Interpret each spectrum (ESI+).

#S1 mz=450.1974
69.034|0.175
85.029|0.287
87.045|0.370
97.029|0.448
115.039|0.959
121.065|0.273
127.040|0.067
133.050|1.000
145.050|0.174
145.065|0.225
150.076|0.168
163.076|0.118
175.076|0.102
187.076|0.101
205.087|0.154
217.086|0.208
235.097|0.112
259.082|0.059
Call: osmanthuside H, OCC1(O)COC(OCC2OC(OCCc3ccc(O)cc3)C(O)C(O)C2O)C1O or a close isomer (C19H28O11, [M+NH4]+). Likely class: Phenols. Estimated probability 0.92. RT 125 s.
Annotated peaks: 69.034 C4H5O+; 85.029 C4H5O2+; 87.045 C4H7O2+; 97.029 C5H5O2+; 115.039 C5H7O3+; 121.065 C8H9O+; 127.040 C6H7O3+; 133.050 C5H9O4+; 145.050 C6H9O4+; 145.065 C10H9O+; 150.076 C5H12NO4+; 163.076 C10H11O2+; 175.076 C11H11O2+; 187.076 C12H11O2+; 205.087 C12H13O3+; 217.086 C13H13O3+; 235.097 C13H15O4+; 259.082 C11H15O7+

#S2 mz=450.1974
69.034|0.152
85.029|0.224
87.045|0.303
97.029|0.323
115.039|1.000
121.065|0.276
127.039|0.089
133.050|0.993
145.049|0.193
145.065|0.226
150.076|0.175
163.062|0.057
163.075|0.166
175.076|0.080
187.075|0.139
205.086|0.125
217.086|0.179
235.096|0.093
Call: osmanthuside H, OCC1(O)COC(OCC2OC(OCCc3ccc(O)cc3)C(O)C(O)C2O)C1O or a close isomer (C19H28O11, [M+NH4]+). Estimated probability 0.92. RT 125 s.
Annotated peaks: 69.034 C4H5O+; 85.029 C4H5O2+; 87.045 C4H7O2+; 97.029 C5H5O2+; 115.039 C5H7O3+; 121.065 C8H9O+; 127.039 C6H7O3+; 133.050 C5H9O4+; 145.049 C6H9O4+; 145.065 C10H9O+; 150.076 C5H12NO4+; 163.075 C10H11O2+; 175.076 C11H11O2+; 187.075 C12H11O2+; 205.086 C12H13O3+; 217.086 C13H13O3+; 235.096 C13H15O4+

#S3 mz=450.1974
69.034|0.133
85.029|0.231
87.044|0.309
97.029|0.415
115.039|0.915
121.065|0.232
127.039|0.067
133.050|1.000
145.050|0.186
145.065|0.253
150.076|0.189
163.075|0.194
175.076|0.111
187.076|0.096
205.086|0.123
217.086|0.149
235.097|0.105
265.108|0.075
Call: osmanthuside H, OCC1(O)COC(OCC2OC(OCCc3ccc(O)cc3)C(O)C(O)C2O)C1O or a close isomer (C19H28O11, [M+NH4]+). Likely class: Phenols. Estimated probability 0.92. RT 126 s.
Annotated peaks: 69.034 C4H5O+; 85.029 C4H5O2+; 87.044 C4H7O2+; 97.029 C5H5O2+; 115.039 C5H7O3+; 121.065 C8H9O+; 127.039 C6H7O3+; 133.050 C5H9O4+; 145.050 C6H9O4+; 145.065 C10H9O+; 150.076 C5H12NO4+; 163.075 C10H11O2+; 175.076 C11H11O2+; 187.076 C12H11O2+; 205.086 C12H13O3+; 217.086 C13H13O3+; 235.097 C13H15O4+

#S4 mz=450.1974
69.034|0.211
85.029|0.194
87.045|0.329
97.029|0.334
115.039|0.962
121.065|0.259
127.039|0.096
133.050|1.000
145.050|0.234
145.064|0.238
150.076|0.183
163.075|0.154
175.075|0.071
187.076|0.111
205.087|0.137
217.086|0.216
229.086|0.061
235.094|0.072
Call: osmanthuside H, OCC1(O)COC(OCC2OC(OCCc3ccc(O)cc3)C(O)C(O)C2O)C1O or a close isomer (C19H28O11, [M+NH4]+). Likely class: Phenols. Estimated probability 0.92. RT 201 s.
Annotated peaks: 69.034 C4H5O+; 85.029 C4H5O2+; 87.045 C4H7O2+; 97.029 C5H5O2+; 115.039 C5H7O3+; 121.065 C8H9O+; 127.039 C6H7O3+; 133.050 C5H9O4+; 145.050 C6H9O4+; 145.064 C10H9O+; 150.076 C5H12NO4+; 163.075 C10H11O2+; 175.075 C11H11O2+; 187.076 C12H11O2+; 205.087 C12H13O3+; 217.086 C13H13O3+; 229.086 C14H13O3+

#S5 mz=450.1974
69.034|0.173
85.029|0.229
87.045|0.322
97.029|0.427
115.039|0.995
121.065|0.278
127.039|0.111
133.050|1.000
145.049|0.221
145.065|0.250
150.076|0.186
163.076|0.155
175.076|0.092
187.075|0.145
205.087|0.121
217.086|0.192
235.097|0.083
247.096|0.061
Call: osmanthuside H, OCC1(O)COC(OCC2OC(OCCc3ccc(O)cc3)C(O)C(O)C2O)C1O or a close isomer (C19H28O11, [M+NH4]+). Likely class: Phenols. Estimated probability 0.92. RT 201 s.
Annotated peaks: 69.034 C4H5O+; 85.029 C4H5O2+; 87.045 C4H7O2+; 97.029 C5H5O2+; 115.039 C5H7O3+; 121.065 C8H9O+; 127.039 C6H7O3+; 133.050 C5H9O4+; 145.049 C6H9O4+; 145.065 C10H9O+; 150.076 C5H12NO4+; 163.076 C10H11O2+; 175.076 C11H11O2+; 187.075 C12H11O2+; 205.087 C12H13O3+; 217.086 C13H13O3+; 235.097 C13H15O4+; 247.096 C14H15O4+

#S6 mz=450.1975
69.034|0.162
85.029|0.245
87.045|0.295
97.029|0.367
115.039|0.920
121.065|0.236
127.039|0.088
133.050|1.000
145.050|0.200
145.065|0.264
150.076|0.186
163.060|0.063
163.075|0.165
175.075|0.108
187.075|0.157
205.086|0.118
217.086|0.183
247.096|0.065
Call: osmanthuside H, OCC1(O)COC(OCC2OC(OCCc3ccc(O)cc3)C(O)C(O)C2O)C1O or a close isomer (C19H28O11, [M+NH4]+). Likely class: Phenols. Estimated probability 0.92. RT 202 s.
Annotated peaks: 69.034 C4H5O+; 85.029 C4H5O2+; 87.045 C4H7O2+; 97.029 C5H5O2+; 115.039 C5H7O3+; 121.065 C8H9O+; 127.039 C6H7O3+; 133.050 C5H9O4+; 145.050 C6H9O4+; 145.065 C10H9O+; 150.076 C5H12NO4+; 163.060 C6H11O5+; 163.075 C10H11O2+; 175.075 C11H11O2+; 187.075 C12H11O2+; 205.086 C12H13O3+; 217.086 C13H13O3+

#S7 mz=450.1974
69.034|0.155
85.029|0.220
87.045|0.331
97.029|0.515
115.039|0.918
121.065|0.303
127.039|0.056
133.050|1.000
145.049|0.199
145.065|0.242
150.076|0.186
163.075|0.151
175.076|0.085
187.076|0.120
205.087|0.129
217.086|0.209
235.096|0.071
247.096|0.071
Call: osmanthuside H, OCC1(O)COC(OCC2OC(OCCc3ccc(O)cc3)C(O)C(O)C2O)C1O or a close isomer (C19H28O11, [M+NH4]+). Likely class: Phenols. Estimated probability 0.92. RT 203 s.
Annotated peaks: 69.034 C4H5O+; 85.029 C4H5O2+; 87.045 C4H7O2+; 97.029 C5H5O2+; 115.039 C5H7O3+; 121.065 C8H9O+; 127.039 C6H7O3+; 133.050 C5H9O4+; 145.049 C6H9O4+; 145.065 C10H9O+; 150.076 C5H12NO4+; 163.075 C10H11O2+; 175.076 C11H11O2+; 187.076 C12H11O2+; 205.087 C12H13O3+; 217.086 C13H13O3+; 235.096 C13H15O4+; 247.096 C14H15O4+

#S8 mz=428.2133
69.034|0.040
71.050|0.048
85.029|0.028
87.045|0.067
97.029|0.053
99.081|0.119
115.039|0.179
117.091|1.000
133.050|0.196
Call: Likely formula C17H30O11 ([M+NH4]+, ion C17H34NO11+). Estimated probability 0.99. RT 205 s.
Annotated peaks: 69.034 C4H5O+; 71.050 C4H7O+; 87.045 C4H7O2+; 97.029 C5H5O2+; 99.081 C6H11O+; 115.039 C5H7O3+; 117.091 C6H13O2+; 133.050 C5H9O4+

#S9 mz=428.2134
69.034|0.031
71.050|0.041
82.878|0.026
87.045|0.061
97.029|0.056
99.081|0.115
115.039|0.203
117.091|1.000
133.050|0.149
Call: Likely formula C17H30O11 ([M+NH4]+, ion C17H34NO11+). Estimated probability 0.99. RT 206 s.
Annotated peaks: 71.050 C4H7O+; 87.045 C4H7O2+; 97.029 C5H5O2+; 99.081 C6H11O+; 115.039 C5H7O3+; 117.091 C6H13O2+; 133.050 C5H9O4+

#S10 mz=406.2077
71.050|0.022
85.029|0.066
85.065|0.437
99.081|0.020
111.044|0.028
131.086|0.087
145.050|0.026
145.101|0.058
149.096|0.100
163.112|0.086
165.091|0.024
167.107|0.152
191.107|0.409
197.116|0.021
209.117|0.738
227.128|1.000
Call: 12:4+3O fatty acyl hexoside, C18H28O9, [M+NH4]+, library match (level 2). SMILES O=C(O)CC1CCC(=O)C1CC=CCCOC1OC(CO)C(O)C(O)C1O Isomers are not excluded. Class: Lipids and lipid-like molecules / Fatty Acyls. RT 233 s.
Annotated peaks: 71.050 C4H7O+; 85.029 C4H5O2+; 85.065 C5H9O+; 99.081 C6H11O+; 111.044 C6H7O2+; 131.086 C10H11+; 145.050 C6H9O4+; 145.101 C11H13+; 149.096 C10H13O+; 163.112 C11H15O+; 165.091 C10H13O2+; 167.107 C10H15O2+; 191.107 C12H15O2+; 209.117 C12H17O3+; 227.128 C12H19O4+

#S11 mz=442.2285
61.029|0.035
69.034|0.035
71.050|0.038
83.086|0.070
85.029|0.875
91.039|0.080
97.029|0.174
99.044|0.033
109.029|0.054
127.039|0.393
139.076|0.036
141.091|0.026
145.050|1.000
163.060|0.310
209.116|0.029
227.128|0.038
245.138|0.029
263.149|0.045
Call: Likely formula C18H32O11 ([M+NH4]+, ion C18H36NO11+). Estimated probability 0.99. RT 236 s.
Annotated peaks: 83.086 C6H11+; 85.029 C4H5O2+; 91.039 C3H7O3+; 97.029 C5H5O2+; 109.029 C6H5O2+; 127.039 C6H7O3+; 145.050 C6H9O4+; 163.060 C6H11O5+; 263.149 C12H23O6+

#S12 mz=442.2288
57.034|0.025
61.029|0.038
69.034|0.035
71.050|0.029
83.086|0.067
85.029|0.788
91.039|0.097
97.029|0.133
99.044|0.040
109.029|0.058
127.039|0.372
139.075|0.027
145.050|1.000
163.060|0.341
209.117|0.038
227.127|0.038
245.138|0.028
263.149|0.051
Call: Likely formula C18H32O11 ([M+NH4]+, ion C18H36NO11+). Likely class: Fatty Acyls. Estimated probability 0.99. RT 238 s.
Annotated peaks: 83.086 C6H11+; 85.029 C4H5O2+; 91.039 C3H7O3+; 97.029 C5H5O2+; 109.029 C6H5O2+; 127.039 C6H7O3+; 145.050 C6H9O4+; 163.060 C6H11O5+; 263.149 C12H23O6+

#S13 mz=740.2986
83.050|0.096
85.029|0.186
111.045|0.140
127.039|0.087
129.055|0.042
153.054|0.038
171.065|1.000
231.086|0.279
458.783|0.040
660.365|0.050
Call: Likely formula C31H46O19 ([M+NH4]+, ion C31H50NO19+). Likely class: Organooxygen compounds. Estimated probability 0.95. RT 242 s.
Annotated peaks: 83.050 C5H7O+; 85.029 C4H5O2+; 111.045 C6H7O2+; 127.039 C6H7O3+; 129.055 C6H9O3+; 171.065 C8H11O4+; 231.086 C10H15O6+

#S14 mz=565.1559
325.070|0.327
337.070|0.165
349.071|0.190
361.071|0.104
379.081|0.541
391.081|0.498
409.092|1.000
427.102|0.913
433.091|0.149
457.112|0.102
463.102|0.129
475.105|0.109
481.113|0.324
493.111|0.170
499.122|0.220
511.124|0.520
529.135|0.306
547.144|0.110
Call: C26H28O14, seen as [M+H]+. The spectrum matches Isoschaftoside, O=c1cc(-c2ccc(O)cc2)oc2c(C3OC(CO)C(O)C(O)C3O)c(O)c(C3OCC(O)C(O)C3O)c(O)c12 (MSI level 2). The spectrum does not separate it from Schaftoside (O=c1cc(-c2ccc(O)cc2)oc2c(C3OCC(O)C(O)C3O)c(O)c(C3OC(CO)C(O)C(O)C3O)c(O)c12). RT 243 s.
Annotated peaks: 325.070 C18H13O6+; 427.102 C22H19O9+; 433.091 C24H17O8+; 457.112 C23H21O10+; 463.102 C25H19O9+; 481.113 C25H21O10+; 511.124 C26H23O11+; 529.135 C26H25O12+

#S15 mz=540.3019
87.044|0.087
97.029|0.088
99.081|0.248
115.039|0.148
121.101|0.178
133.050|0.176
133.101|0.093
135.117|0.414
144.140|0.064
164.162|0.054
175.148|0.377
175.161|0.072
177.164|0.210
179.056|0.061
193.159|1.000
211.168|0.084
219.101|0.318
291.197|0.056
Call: Likely formula C24H42O12 ([M+NH4]+, ion C24H46NO12+). Estimated probability 0.94. RT 244 s.
Annotated peaks: 87.044 C4H7O2+; 97.029 C5H5O2+; 99.081 C6H11O+; 115.039 C5H7O3+; 121.101 C9H13+; 133.050 C5H9O4+; 133.101 C10H13+; 135.117 C10H15+; 175.148 C13H19+; 177.164 C13H21+; 179.056 C6H11O6+; 193.159 C13H21O+; 219.101 C13H15O3+; 291.197 C18H27O3+

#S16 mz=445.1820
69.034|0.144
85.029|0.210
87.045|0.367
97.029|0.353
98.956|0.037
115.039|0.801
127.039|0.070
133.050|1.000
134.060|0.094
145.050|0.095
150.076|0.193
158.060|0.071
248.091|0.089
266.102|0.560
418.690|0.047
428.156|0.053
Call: Likely formula C19H25NO10 ([M+NH4]+, ion C19H29N2O10+). Estimated probability 0.96. RT 245 s.
Possible structures for C19H25NO10 [M+NH4]+ (probability): 0.10 Vicianin, N#CC(OC1OC(COC2OCC(O)C(O)C2O)C(O)C(O)C1O)c1ccccc1; 0.90 something else
Annotated peaks: 69.034 C4H5O+; 85.029 C4H5O2+; 87.045 C4H7O2+; 97.029 C5H5O2+; 115.039 C5H7O3+; 127.039 C6H7O3+; 133.050 C5H9O4+; 134.060 C8H8NO+; 145.050 C6H9O4+; 150.076 C5H12NO4+; 158.060 C10H8NO+; 266.102 C13H16NO5+; 428.156 C19H26NO10+

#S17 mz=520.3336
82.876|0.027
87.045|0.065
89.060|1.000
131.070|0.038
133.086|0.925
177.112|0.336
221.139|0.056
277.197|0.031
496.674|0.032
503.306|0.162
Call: [M+NH4]+ of undecaethylene glycol (C22H46O12); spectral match. O(CCOCCOCCO)CCOCCOCCOCCOCCOCCOCCOCCO. Belongs to Organic oxygen compounds > Organooxygen compounds. RT 248 s.
Annotated peaks: 87.045 C4H7O2+; 89.060 C4H9O2+; 131.070 C6H11O3+; 133.086 C6H13O3+; 177.112 C8H17O4+; 221.139 C10H21O5+; 503.306 C22H47O12+

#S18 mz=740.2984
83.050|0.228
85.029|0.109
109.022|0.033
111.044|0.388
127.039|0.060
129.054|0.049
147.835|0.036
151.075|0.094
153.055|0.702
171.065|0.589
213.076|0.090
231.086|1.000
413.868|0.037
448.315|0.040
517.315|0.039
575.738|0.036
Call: Likely formula C31H46O19 ([M+NH4]+, ion C31H50NO19+). Estimated probability 0.92. RT 250 s.
Annotated peaks: 83.050 C5H7O+; 85.029 C4H5O2+; 111.044 C6H7O2+; 127.039 C6H7O3+; 129.054 C6H9O3+; 151.075 C9H11O2+; 153.055 C8H9O3+; 171.065 C8H11O4+; 213.076 C10H13O5+; 231.086 C10H15O6+

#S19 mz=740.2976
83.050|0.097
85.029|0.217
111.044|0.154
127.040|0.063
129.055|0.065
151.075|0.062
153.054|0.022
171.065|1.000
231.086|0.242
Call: Likely formula C31H46O19 ([M+NH4]+, ion C31H50NO19+). Estimated probability 0.95. RT 251 s.
Annotated peaks: 83.050 C5H7O+; 85.029 C4H5O2+; 111.044 C6H7O2+; 127.040 C6H7O3+; 129.055 C6H9O3+; 151.075 C9H11O2+; 171.065 C8H11O4+; 231.086 C10H15O6+

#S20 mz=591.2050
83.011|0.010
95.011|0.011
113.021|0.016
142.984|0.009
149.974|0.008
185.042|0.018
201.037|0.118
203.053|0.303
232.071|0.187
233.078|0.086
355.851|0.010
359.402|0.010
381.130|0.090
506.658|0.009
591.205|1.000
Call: Likely formula C27H36O13 ([M+Na]+, ion C27H36NaO13+). Estimated probability 0.96. RT 257 s.
Possible structures for C27H36O13 [M+Na]+ (probability): 0.46 Guaiacylglycerol beta-sinapyl ether 7-O-glucoside, COc1cc(C(OC2OC(CO)C(O)C(O)C2O)C(CO)Oc2c(OC)cc(C=CCO)cc2OC)ccc1O; 0.13 COc1cc(C=CCO)ccc1OC(CO)C(OC1OC(CO)C(O)C(O)C1O)c1cc(OC)c(O)c(OC)c1; 0.06 Citrusin B, COc1cc(C(O)C(CO)Oc2c(OC)cc(C=CCO)cc2OC)ccc1OC1OC(CO)C(O)C(O)C1O; 0.35 something else
Annotated peaks: 113.021 C3H6NaO3+; 185.042 C6H10NaO5+; 201.037 C6H10NaO6+; 203.053 C6H12NaO6+; 232.071 C11H13NaO4+•; 233.078 C11H14NaO4+; 381.130 C20H22NaO6+; 591.205 C27H36NaO13+ precursor

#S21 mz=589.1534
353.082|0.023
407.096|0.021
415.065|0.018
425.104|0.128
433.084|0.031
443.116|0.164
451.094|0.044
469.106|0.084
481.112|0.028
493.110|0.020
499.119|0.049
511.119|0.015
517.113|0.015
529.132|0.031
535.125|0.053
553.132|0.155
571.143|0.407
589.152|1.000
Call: Ion formula C26H30NaO14+; adduct and structure open. Estimated probability 0.94. RT 258 s.
Annotated peaks: 353.082 C23H13O4+; 407.096 C17H20NaO10+; 415.065 C18H16NaO10+; 443.116 C17H24NaO12+; 481.112 C23H22NaO10+; 529.132 C24H26NaO12+; 571.143 C26H28NaO13+; 589.152 C26H30NaO14+ precursor

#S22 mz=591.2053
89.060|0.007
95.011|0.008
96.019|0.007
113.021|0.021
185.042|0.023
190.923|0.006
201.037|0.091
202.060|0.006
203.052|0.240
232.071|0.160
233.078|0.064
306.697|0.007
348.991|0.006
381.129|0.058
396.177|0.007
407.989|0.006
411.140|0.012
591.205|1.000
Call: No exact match. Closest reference: a known compound, COc1ccc(C(OC2OC(CO)C(O)C(O)C2O)C(CO)Oc2ccc(C=CCO)cc2OC)cc1O ([M+Na]+ 561.1942), shifted by +30.0106 (+CH2O). Likely C27H36O13, observed as [M+Na]+. The formula is firmer than the structure. RT 259 s.
Annotated peaks: 113.021 C3H6NaO3+; 185.042 C6H10NaO5+; 201.037 C6H10NaO6+; 203.052 C6H12NaO6+; 232.071 C11H13NaO4+•; 591.205 C27H36NaO13+ precursor

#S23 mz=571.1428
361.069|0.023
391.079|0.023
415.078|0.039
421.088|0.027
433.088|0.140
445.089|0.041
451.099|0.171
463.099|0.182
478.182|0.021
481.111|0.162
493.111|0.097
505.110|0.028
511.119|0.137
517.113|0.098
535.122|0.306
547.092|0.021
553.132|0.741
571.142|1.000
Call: [M+Na]+ of C26H28O13. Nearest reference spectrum Chrysin 6-C-glucoside 8-C-arabinoside, O=c1cc(-c2ccccc2)oc2c(C3OCC(O)C(O)C3O)c(O)c(C3OC(CO)C(O)C(O)C3O)c(O)c12; the fit is partial, so an isomer is as likely. Co-elutes with S21, which gives this ion as a fragment: possibly formed in the source. RT 259 s.
Annotated peaks: 391.079 C20H16NaO7+; 463.099 C23H20NaO9+; 481.111 C23H22NaO10+; 553.132 C26H26NaO12+; 571.142 C26H28NaO13+ precursor

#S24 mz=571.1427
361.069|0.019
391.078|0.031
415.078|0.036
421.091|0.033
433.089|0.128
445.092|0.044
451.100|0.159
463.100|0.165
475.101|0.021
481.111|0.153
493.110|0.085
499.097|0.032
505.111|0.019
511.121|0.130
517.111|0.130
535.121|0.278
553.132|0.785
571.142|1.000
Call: [M+Na]+ of C26H28O13. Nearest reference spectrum Chrysin 6-C-glucoside 8-C-arabinoside, O=c1cc(-c2ccccc2)oc2c(C3OCC(O)C(O)C3O)c(O)c(C3OC(CO)C(O)C(O)C3O)c(O)c12; the fit is partial, so an isomer is as likely. Co-elutes with S21, which gives this ion as a fragment: possibly formed in the source. RT 260 s.
Annotated peaks: 433.089 C22H18NaO8+; 451.100 C22H20NaO9+; 463.100 C23H20NaO9+; 481.111 C23H22NaO10+; 511.121 C24H24NaO11+; 553.132 C26H26NaO12+; 571.142 C26H28NaO13+ precursor

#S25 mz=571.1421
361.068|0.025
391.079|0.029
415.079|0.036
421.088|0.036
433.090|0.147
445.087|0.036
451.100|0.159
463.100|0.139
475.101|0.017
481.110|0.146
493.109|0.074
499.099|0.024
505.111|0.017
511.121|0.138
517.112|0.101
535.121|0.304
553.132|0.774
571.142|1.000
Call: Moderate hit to Chrysin 6-C-glucoside 8-C-arabinoside, O=c1cc(-c2ccccc2)oc2c(C3OCC(O)C(O)C3O)c(O)c(C3OC(CO)C(O)C(O)C3O)c(O)c12; C26H28O13 as [M+Na]+. The formula is firmer than the structure. Class: Phenylpropanoids and polyketides > Flavonoids. May be an in-source fragment of S21. RT 261 s.
Annotated peaks: 391.079 C20H16NaO7+; 433.090 C22H18NaO8+; 451.100 C22H20NaO9+; 463.100 C23H20NaO9+; 481.110 C23H22NaO10+; 511.121 C24H24NaO11+; 553.132 C26H26NaO12+; 571.142 C26H28NaO13+ precursor

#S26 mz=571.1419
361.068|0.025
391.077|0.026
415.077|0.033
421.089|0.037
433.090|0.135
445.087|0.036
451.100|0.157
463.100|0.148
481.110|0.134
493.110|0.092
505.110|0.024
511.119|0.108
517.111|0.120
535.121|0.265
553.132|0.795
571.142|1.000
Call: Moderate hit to Chrysin 6-C-glucoside 8-C-arabinoside, c1ccccc1-c1cc(=O)c2c(O)c(C3OC(CO)C(O)C(O)C3O)c(O)c(C3OCC(O)C(O)C3O)c2o1; C26H28O13 as [M+Na]+. The formula is firmer than the structure. RT 263 s.
Annotated peaks: 421.089 C21H18NaO8+; 433.090 C22H18NaO8+; 451.100 C22H20NaO9+; 463.100 C23H20NaO9+; 553.132 C26H26NaO12+; 571.142 C26H28NaO13+ precursor

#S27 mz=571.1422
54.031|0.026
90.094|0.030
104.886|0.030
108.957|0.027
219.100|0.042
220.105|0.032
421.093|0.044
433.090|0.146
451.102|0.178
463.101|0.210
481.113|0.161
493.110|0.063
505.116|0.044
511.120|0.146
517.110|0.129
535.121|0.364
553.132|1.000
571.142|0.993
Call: Level 3: C26H28O13 | [M+Na]+ | Chrysin 6-C-glucoside 8-C-arabinoside or isomer | O=c1cc(-c2ccccc2)oc2c(C3OCC(O)C(O)C3O)c(O)c(C3OC(CO)C(O)C(O)C3O)c(O)c12. Belongs to Phenylpropanoids and polyketides / Flavonoids. RT 264 s.
Annotated peaks: 433.090 C22H18NaO8+; 553.132 C26H26NaO12+; 571.142 C26H28NaO13+ precursor

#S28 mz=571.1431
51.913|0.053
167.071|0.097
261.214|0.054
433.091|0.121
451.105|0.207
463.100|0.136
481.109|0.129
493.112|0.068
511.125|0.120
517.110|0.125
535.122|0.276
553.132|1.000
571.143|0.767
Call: C26H28O13, [M+Na]+: Chrysin 6-C-glucoside 8-C-arabinoside or an isomer (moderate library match). O=c1cc(-c2ccccc2)oc2c(C3OCC(O)C(O)C3O)c(O)c(C3OC(CO)C(O)C(O)C3O)c(O)c12. RT 265 s.
Annotated peaks: 433.091 C22H18NaO8+; 451.105 C24H19O9+; 463.100 C23H20NaO9+; 511.125 C26H23O11+; 553.132 C26H26NaO12+; 571.143 C26H28NaO13+ precursor

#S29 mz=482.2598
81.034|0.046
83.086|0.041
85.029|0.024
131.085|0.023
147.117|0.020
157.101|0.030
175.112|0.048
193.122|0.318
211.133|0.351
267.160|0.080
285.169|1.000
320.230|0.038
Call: Likely formula C21H36O11 ([M+NH4]+, ion C21H40NO11+). Estimated probability 0.97. RT 267 s.
Annotated peaks: 81.034 C5H5O+; 83.086 C6H11+; 175.112 C12H15O+; 193.122 C12H17O2+; 211.133 C12H19O3+; 285.169 C15H25O5+

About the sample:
Source: Holmskioldia sanguinea
Acquired on: Orbitrap Fusion
This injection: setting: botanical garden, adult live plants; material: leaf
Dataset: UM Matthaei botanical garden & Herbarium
